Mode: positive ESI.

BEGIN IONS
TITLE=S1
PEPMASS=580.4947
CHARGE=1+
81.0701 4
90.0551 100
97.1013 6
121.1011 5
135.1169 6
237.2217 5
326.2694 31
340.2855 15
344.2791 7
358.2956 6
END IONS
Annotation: Peaks explained: 340.2855 C20H38NO3+, 326.2694 C19H36NO3+, 90.0551 C3H8NO2+. Composition C35H66NO5+; not identified further. Likely class: Carboxylic acids and derivatives. (p = 1.00). Observed at 687 s.

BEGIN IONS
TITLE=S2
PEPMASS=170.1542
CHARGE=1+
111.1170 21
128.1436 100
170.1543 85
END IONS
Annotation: Assigned ions: 128.1436 C8H18N+, 111.1170 C8H15+. Ion C10H20NO+, likely [M+H]+ of C10H19NO; structure open. (p = 0.92). Observed at 690 s.

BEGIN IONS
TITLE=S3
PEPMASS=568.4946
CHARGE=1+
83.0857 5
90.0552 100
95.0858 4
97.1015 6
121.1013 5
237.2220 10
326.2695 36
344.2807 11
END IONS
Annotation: Fragments: 344.2807 C19H38NO4+, 326.2695 C19H36NO3+, 237.2220 C16H29O+, 90.0552 C3H8NO2+. Composition C34H66NO5+; not identified further. (p = 1.00). Observed at 692 s.

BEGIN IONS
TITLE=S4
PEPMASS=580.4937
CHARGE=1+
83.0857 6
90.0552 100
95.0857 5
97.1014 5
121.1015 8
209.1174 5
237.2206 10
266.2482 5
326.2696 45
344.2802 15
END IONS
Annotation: Assigned ions: 344.2802 C19H38NO4+, 326.2696 C19H36NO3+, 90.0552 C3H8NO2+. Ion C35H66NO5+, likely [M+H]+ of C35H65NO5; structure open. (p = 0.98). Observed at 693 s.
Ranked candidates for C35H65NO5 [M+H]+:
COC(=O)CNC(=O)CC(CCCCCCCCCCCC(C)C)OC(=O)CCC=CCCCCCCCC(C)C 0.16
not listed 0.84

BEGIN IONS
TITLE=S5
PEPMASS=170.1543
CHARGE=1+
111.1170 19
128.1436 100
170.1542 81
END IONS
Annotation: Fragments: 128.1436 C8H18N+, 111.1170 C8H15+. Ion C10H20NO+, likely [M+H]+ of C10H19NO; structure open. (p = 0.92). Observed at 693 s.

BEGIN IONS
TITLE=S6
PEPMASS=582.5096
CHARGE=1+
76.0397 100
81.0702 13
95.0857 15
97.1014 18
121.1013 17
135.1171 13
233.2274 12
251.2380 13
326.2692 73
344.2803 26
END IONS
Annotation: Peaks explained: 344.2803 C19H38NO4+, 326.2692 C19H36NO3+, 135.1171 C10H15+, 97.1014 C7H13+, 95.0857 C7H11+, 76.0397 C2H6NO2+. Composition C35H68NO5+; not identified further. (p = 1.00). Observed at 698 s.

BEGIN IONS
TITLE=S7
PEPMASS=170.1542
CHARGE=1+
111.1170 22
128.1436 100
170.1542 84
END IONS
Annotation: Main product ions: 128.1436 C8H18N+, 111.1170 C8H15+. Ion C10H20NO+, likely [M+H]+ of C10H19NO; structure open. (p = 0.92). Observed at 702 s.

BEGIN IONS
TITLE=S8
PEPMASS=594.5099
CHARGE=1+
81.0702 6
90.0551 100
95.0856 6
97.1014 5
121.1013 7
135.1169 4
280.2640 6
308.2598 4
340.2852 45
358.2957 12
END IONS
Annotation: Main product ions: 358.2957 C20H40NO4+, 340.2852 C20H38NO3+, 90.0551 C3H8NO2+. Composition C36H68NO5+; not identified further. (p = 0.99). Observed at 704 s.

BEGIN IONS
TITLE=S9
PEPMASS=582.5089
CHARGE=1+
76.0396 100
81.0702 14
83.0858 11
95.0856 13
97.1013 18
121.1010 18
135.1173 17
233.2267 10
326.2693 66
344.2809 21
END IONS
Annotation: Assigned ions: 344.2809 C19H38NO4+, 326.2693 C19H36NO3+, 135.1173 C10H15+, 97.1013 C7H13+, 81.0702 C6H9+, 76.0396 C2H6NO2+. Composition C35H68NO5+; not identified further. (p = 1.00). Observed at 706 s.

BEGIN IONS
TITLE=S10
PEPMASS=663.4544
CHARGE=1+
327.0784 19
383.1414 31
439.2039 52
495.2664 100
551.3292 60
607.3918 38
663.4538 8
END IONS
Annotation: Fragment formulas: 607.3918 C38H56O4P+, 551.3292 C34H48O4P+, 495.2664 C30H40O4P+, 439.2039 C26H32O4P+. [M+H]+ of Tris(2,4-di-tert-butylphenyl)phosphate (C42H63O4P); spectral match. CC(C)(C)c1ccc(OP(=O)(Oc2ccc(C(C)(C)C)cc2C(C)(C)C)Oc2ccc(C(C)(C)C)cc2C(C)(C)C)c(C(C)(C)C)c1. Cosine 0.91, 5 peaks. Observed at 709 s.

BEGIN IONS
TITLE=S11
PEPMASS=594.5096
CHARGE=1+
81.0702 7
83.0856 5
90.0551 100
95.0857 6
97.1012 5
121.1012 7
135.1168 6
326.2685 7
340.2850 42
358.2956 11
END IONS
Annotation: Peaks explained: 358.2956 C20H40NO4+, 340.2850 C20H38NO3+, 326.2685 C19H36NO3+, 90.0551 C3H8NO2+. Composition C36H68NO5+; not identified further. Likely class: Carboxylic acids and derivatives. (p = 0.99). Observed at 711 s.

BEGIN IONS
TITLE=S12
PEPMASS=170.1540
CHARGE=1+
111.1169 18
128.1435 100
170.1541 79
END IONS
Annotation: Peaks explained: 128.1435 C8H18N+, 111.1169 C8H15+. Ion C10H20NO+, likely [M+H]+ of C10H19NO; structure open. (p = 0.92). Observed at 711 s.

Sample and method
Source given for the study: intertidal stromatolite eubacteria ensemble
Mass spectrometer: Q Exactive
Preparation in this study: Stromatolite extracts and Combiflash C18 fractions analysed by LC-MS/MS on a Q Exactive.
Setting: intertidal pool
Dataset: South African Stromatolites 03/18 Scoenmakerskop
